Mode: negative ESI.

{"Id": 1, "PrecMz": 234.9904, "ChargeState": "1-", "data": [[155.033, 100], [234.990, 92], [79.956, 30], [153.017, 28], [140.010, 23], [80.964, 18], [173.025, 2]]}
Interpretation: Likely formula C7H8O7S ([M-H]-, ion C7H7O7S-). tR 1.2 min. Energy setting: 30.
Annotated peaks: m/z 80.964 HO3S-; m/z 153.017 C7H5O4-; m/z 155.033 C7H7O4-; m/z 234.990 C7H7O7S- precursor
Possible structures for C7H8O7S [M-H]- (probability): COc1cc(O)c(OS(=O)(=O)O)c(O)c1 (in silico): 0.07; COc1cc(O)c(O)c(OS(=O)(=O)O)c1 (in silico): 0.04; none of these: 0.89

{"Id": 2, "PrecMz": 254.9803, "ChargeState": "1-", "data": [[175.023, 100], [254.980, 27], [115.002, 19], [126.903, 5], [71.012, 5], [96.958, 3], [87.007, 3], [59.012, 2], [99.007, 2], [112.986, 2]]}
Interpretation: Likely formula C6H8O9S ([M-H]-, ion C6H7O9S-). tR 1.3 min. Energy setting: 30.
Annotated peaks: m/z 71.012 C3H3O2-; m/z 115.002 C4H3O4-; m/z 175.023 C6H7O6-; m/z 254.980 C6H7O9S- precursor
Possible structures for C6H8O9S [M-H]- (probability): ascorbic acid 2-sulfate, O=C1OC(C(O)CO)C(O)=C1OS(=O)(=O)O: 0.24; Ascorbic acid 3-sulfate, O=C1OC(C(O)CO)C(OS(=O)(=O)O)=C1O: 0.08; none of these: 0.68

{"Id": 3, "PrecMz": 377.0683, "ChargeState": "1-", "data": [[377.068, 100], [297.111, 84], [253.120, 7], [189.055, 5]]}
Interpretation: Likely formula C18H18O7S ([M-H]-, ion C18H17O7S-). tR 1.1 min. Energy setting: 30.
Annotated peaks: m/z 253.120 C17H17O2-; m/z 297.111 C18H17O4-; m/z 377.068 C18H17O7S- precursor
Possible structures for C18H18O7S [M-H]- (probability): Enterolactone 3''-sulfate, O=C1OCC(Cc2cccc(OS(=O)(=O)O)c2)C1Cc1cccc(O)c1: 0.22; Enterolactone 3'-sulfate, O=C1OCC(Cc2cccc(O)c2)C1Cc1cccc(OS(=O)(=O)O)c1: 0.22; none of these: 0.56

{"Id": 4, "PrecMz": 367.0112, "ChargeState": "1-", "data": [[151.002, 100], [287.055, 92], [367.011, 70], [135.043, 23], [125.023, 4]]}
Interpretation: Likely formula C15H12O9S ([M-H]-, ion C15H11O9S-). Class: Flavonoids. tR 1.1 min. Energy setting: 30.
Annotated peaks: m/z 135.043 C8H7O2-; m/z 287.055 C15H11O6-; m/z 367.011 C15H11O9S- precursor
Possible structures for C15H12O9S [M-H]- (probability): O=C1CC(c2ccc(O)c(OS(=O)(=O)O)c2)Oc2cc(O)cc(O)c21 (in silico): 0.06; O=C1CC(c2ccc(OS(=O)(=O)O)c(O)c2)Oc2cc(O)cc(O)c21 (in silico): 0.05; none of these: 0.89

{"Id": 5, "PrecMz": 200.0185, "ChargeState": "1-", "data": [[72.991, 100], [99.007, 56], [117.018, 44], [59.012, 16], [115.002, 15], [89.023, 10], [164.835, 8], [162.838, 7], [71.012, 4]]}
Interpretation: Best formula C7H7NO6 as [M-H]-; not identified further. tR 1.3 min. Energy setting: 30.
Annotated peaks: m/z 59.012 C2H3O2-; m/z 71.012 C3H3O2-; m/z 72.991 C2HO3-; m/z 99.007 C4H3O3-; m/z 115.002 C4H3O4-; m/z 117.018 C4H5O4-

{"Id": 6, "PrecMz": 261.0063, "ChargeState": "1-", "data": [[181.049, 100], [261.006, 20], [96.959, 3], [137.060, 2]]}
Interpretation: Likely formula C9H10O7S ([M-H]-, ion C9H9O7S-). tR 1.1 min. Energy setting: 30.
Annotated peaks: m/z 181.049 C9H9O4-; m/z 261.006 C9H9O7S- precursor
Possible structures for C9H10O7S [M-H]- (probability): 3-(4-oxo-5-sulfooxycyclohex-2-en-1-yl)prop-2-enoic acid, O=C(O)C=CC1C=CC(=O)C(OS(=O)(=O)O)C1: 0.11; sulfo 2-(2,4-dihydroxyphenyl)propanoate, CC(C(=O)OS(=O)(=O)O)c1ccc(O)cc1O: 0.03; none of these: 0.86

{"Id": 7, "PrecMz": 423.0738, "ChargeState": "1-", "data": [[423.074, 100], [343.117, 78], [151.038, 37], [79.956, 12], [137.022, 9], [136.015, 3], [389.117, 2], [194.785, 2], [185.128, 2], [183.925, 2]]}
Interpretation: Likely formula C19H20O9S ([M-H]-, ion C19H19O9S-). tR 1.1 min. Energy setting: 30.
Annotated peaks: m/z 137.022 C7H5O3-; m/z 151.038 C8H7O3-; m/z 343.117 C19H19O6-; m/z 423.074 C19H19O9S- precursor

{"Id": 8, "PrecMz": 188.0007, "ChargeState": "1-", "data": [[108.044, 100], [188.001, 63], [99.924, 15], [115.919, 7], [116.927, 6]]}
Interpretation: Likely formula C6H7NO4S ([M-H]-, ion C6H6NO4S-). tR 1.4 min. Energy setting: 30.
Annotated peaks: m/z 108.044 C6H6NO-; m/z 188.001 C6H6NO4S- precursor
Possible structures for C6H7NO4S [M-H]- (probability): (3-aminophenyl) hydrogen sulfate, Nc1cccc(OS(=O)(=O)O)c1: 0.06; Cc1ccc(OS(=O)(=O)O)cn1 (in silico): 0.04; 4-aminophenyl hydrogen sulfate, Nc1ccc(OS(=O)(=O)O)cc1: 0.04; none of these: 0.86

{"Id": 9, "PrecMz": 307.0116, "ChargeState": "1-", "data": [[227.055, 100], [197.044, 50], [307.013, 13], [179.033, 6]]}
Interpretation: Composition C10H11O9S-; not identified further. Another ion of the same compound would help confirm this. tR 1.3 min. Energy setting: 30.
Annotated peaks: m/z 179.033 C9H7O4-; m/z 197.044 C9H9O5-; m/z 227.055 C10H11O6-; m/z 307.013 C10H11O9S- precursor

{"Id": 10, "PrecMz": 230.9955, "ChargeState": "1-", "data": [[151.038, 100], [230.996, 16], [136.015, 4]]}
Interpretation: Likely formula C8H8O6S ([M-H]-, ion C8H7O6S-). tR 1.0 min. Energy setting: 30.
Annotated peaks: m/z 151.038 C8H7O3-; m/z 230.996 C8H7O6S- precursor
Possible structures for C8H8O6S [M-H]- (probability): methyl-4-hydroxybenzoate O-sulfate, COC(=O)c1ccc(OS(=O)(=O)O)cc1: 0.49; Vanillin-4-sulfate, COc1cc(C=O)ccc1OS(=O)(=O)O: 0.04; COC(=O)c1cccc(OS(=O)(=O)O)c1 (in silico): 0.03; none of these: 0.44

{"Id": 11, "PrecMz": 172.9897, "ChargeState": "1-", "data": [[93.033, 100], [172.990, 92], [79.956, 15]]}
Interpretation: [M-H]- of C6H6O4S: Phenylsulfate, O=S(=O)(O)Oc1ccccc1. Class: Organic sulfuric acids and derivatives. tR 1.1 min. Energy setting: 30.
Annotated peaks: m/z 93.033 C6H5O-; m/z 172.990 C6H5O4S- precursor
Possible structures for C6H6O4S [M-H]- (probability): Phenylsulfate, O=S(=O)(O)Oc1ccccc1: 0.91; none of these: 0.09

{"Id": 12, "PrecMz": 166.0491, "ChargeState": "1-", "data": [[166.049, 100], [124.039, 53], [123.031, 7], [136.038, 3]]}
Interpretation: Likely formula C8H9NO3 ([M-H]-, ion C8H8NO3-). tR 1.4 min. Energy setting: 30.
Annotated peaks: m/z 124.039 C6H6NO2-; m/z 136.038 C7H6NO2-; m/z 166.049 C8H8NO3- precursor
Possible structures for C8H9NO3 [M-H]- (probability): 3-Hydroxyacetaminophen, CC(=O)Nc1ccc(O)c(O)c1: 0.28; 1-acetyl-3-hydroxy-2-methylpyridin-4-one, CC(=O)n1ccc(=O)c(O)c1C: 0.04; none of these: 0.68

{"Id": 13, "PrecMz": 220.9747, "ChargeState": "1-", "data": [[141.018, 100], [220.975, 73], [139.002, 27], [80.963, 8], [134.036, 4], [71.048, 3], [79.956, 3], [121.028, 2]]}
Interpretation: Likely formula C6H6O7S ([M-H]-, ion C6H5O7S-). Class: Organic sulfuric acids and derivatives. tR 1.3 min. Energy setting: 30.
Annotated peaks: m/z 80.963 HO3S-; m/z 141.018 C6H5O4-; m/z 220.975 C6H5O7S- precursor
Possible structures for C6H6O7S [M-H]- (probability): O=S(=O)(O)Oc1cc(O)c(O)c(O)c1 (in silico): 0.06; O=S(=O)(O)Oc1ccc(O)c(O)c1O (in silico): 0.06; none of these: 0.88

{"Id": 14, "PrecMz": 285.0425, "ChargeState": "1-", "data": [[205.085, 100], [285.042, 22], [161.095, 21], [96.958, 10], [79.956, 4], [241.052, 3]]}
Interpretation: Likely formula C12H14O6S ([M-H]-, ion C12H13O6S-). tR 1.2 min. Energy setting: 30.
Annotated peaks: m/z 96.958 HO4S-; m/z 161.095 C11H13O-; m/z 205.085 C12H13O3-; m/z 285.042 C12H13O6S- precursor
Possible structures for C12H14O6S [M-H]- (probability): CC(C)=CCc1cc(C(=O)O)ccc1OS(=O)(=O)O (in silico): 0.20; (1-butyl-3-oxo-2-benzofuran-1-yl) hydrogen sulfate, CCCCC1(OS(=O)(=O)O)OC(=O)c2ccccc21: 0.06; none of these: 0.74

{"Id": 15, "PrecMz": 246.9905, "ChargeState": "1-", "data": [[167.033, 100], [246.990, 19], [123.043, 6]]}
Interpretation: Likely formula C8H8O7S ([M-H]-, ion C8H7O7S-). tR 1.3 min. Energy setting: 30.
Annotated peaks: m/z 123.043 C7H7O2-; m/z 167.033 C8H7O4-; m/z 246.990 C8H7O7S- precursor
Possible structures for C8H8O7S [M-H]- (probability): 2-[4-hydroxy-3-(sulfooxy)phenyl]acetic acid, O=C(O)Cc1ccc(O)c(OS(=O)(=O)O)c1: 0.12; vanillic acid sulfateacid lactone, COc1cc(C(=O)O)ccc1OS(=O)(=O)O: 0.07; 4-methoxy-3-(sulfooxy)benzoic acid, COc1ccc(C(=O)O)cc1OS(=O)(=O)O: 0.05; none of these: 0.76

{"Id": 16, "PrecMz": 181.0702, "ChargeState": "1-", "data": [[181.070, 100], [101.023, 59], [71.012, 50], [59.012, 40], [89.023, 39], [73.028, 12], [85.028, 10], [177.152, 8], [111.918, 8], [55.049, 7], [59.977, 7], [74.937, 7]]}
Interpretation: Tentative: Mannitol (C6H14O6, [M-H]-), OCC(O)C(O)C(O)C(O)CO, or a close isomer. A positional isomer or stereoisomer could give the same spectrum. tR 1.1 min. Energy setting: 30.
Annotated peaks: m/z 59.012 C2H3O2-; m/z 71.012 C3H3O2-; m/z 73.028 C3H5O2-; m/z 85.028 C4H5O2-; m/z 89.023 C3H5O3-; m/z 101.023 C4H5O3-; m/z 181.070 C6H13O6- precursor

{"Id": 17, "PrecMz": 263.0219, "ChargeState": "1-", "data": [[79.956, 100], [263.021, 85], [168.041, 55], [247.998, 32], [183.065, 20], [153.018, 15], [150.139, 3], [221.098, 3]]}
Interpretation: Likely formula C9H12O7S ([M-H]-, ion C9H11O7S-). Class: Organic sulfuric acids and derivatives. tR 1.1 min. Energy setting: 30.
Annotated peaks: m/z 153.018 C7H5O4-; m/z 183.065 C9H11O4-; m/z 263.021 C9H11O7S- precursor
Possible structures for C9H12O7S [M-H]- (probability): (3,4,5-trimethoxyphenyl) hydrogen sulfate, COc1cc(OS(=O)(=O)O)cc(OC)c1OC (in silico): 0.11; none of these: 0.89

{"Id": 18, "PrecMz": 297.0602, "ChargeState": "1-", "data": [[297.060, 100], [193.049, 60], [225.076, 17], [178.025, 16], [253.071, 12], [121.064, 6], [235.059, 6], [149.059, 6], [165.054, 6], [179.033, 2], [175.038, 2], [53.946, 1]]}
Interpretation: Composition C13H13O8-; not identified further. tR 1.3 min. Energy setting: 30.
Annotated peaks: m/z 121.064 C8H9O-; m/z 149.059 C9H9O2-; m/z 165.054 C9H9O3-; m/z 193.049 C10H9O4-; m/z 225.076 C11H13O5-; m/z 235.059 C12H11O5-; m/z 253.071 C12H13O6-; m/z 297.060 C13H13O8- precursor

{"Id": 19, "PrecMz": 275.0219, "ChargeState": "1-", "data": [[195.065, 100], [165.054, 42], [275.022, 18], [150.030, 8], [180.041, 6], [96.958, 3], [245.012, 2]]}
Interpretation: Likely formula C10H12O7S ([M-H]-, ion C10H11O7S-). tR 1.3 min. Energy setting: 30.
Annotated peaks: m/z 165.054 C9H9O3-; m/z 195.065 C10H11O4-; m/z 275.022 C10H11O7S- precursor
Possible structures for C10H12O7S [M-H]- (probability): COc1cc(C(=O)CCO)ccc1OS(=O)(=O)O (in silico): 0.17; none of these: 0.83

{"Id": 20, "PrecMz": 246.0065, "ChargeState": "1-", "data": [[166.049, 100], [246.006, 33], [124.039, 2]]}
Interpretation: Likely formula C8H9NO6S ([M-H]-, ion C8H8NO6S-). tR 1.4 min. Energy setting: 30.
Annotated peaks: m/z 166.049 C8H8NO3-; m/z 246.006 C8H8NO6S- precursor

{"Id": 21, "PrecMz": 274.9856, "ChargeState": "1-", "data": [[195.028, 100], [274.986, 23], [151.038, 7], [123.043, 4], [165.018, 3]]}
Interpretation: Likely formula C9H8O8S ([M-H]-, ion C9H7O8S-). tR 1.1 min. Energy setting: 30.
Annotated peaks: m/z 151.038 C8H7O3-; m/z 195.028 C9H7O5-; m/z 274.986 C9H7O8S- precursor
Possible structures for C9H8O8S [M-H]- (probability): 3-[4-hydroxy-3-(sulfooxy)phenyl]-2-oxopropanoic acid, O=C(O)C(=O)Cc1ccc(O)c(OS(=O)(=O)O)c1: 0.13; 3-(4,5-dihydroxy-2-sulfooxyphenyl)prop-2-enoic acid, O=C(O)C=Cc1cc(O)c(O)cc1OS(=O)(=O)O: 0.03; none of these: 0.84

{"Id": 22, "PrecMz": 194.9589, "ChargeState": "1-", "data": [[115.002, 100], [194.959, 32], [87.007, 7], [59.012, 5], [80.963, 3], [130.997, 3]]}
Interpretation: Best ion formula, uncertain: C4H3O7S-. tR 1.0 min. Energy setting: 30.
Annotated peaks: m/z 59.012 C2H3O2-; m/z 87.007 C3H3O3-; m/z 115.002 C4H3O4-; m/z 194.959 C4H3O7S- precursor

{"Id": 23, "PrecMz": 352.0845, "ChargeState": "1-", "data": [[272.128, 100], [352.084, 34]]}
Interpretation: Likely formula C16H19NO6S ([M-H]-, ion C16H18NO6S-). tR 1.1 min. Energy setting: 30.
Annotated peaks: m/z 272.128 C16H18NO3-; m/z 352.084 C16H18NO6S- precursor

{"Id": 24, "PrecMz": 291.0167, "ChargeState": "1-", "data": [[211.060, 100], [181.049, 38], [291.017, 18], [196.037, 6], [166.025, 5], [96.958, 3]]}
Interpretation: Composition C10H11O8S-; not identified further. Class: Organooxygen compounds. tR 1.1 min. Energy setting: 30.
Annotated peaks: m/z 181.049 C9H9O4-; m/z 211.060 C10H11O5-; m/z 291.017 C10H11O8S- precursor

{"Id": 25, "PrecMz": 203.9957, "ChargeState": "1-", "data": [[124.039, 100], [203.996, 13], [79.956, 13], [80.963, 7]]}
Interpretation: Likely formula C6H7NO5S ([M-H]-, ion C6H6NO5S-). tR 1.2 min. Energy setting: 30.
Annotated peaks: m/z 80.963 HO3S-; m/z 124.039 C6H6NO2-; m/z 203.996 C6H6NO5S- precursor
Possible structures for C6H7NO5S [M-H]- (probability): (3-amino-5-hydroxyphenyl) hydrogen sulfate, Nc1cc(O)cc(OS(=O)(=O)O)c1: 0.10; none of these: 0.90

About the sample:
Species: Homo sapiens
Mass spectrometer: Thermo Q Exactive Plus Orbitrap
Preparation in this study: 20 uL jejunum supernatant, biphasic liquid-liquid extraction; HILIC and CSH LC-MS/MS in positive and negative modes on Q Exactive Plus; MS-DIAL processing.
Material: jejunum lumen supernatant
Time: time point 7
Method: HILIC, negative mode
This injection: factor: Time point 7
Project: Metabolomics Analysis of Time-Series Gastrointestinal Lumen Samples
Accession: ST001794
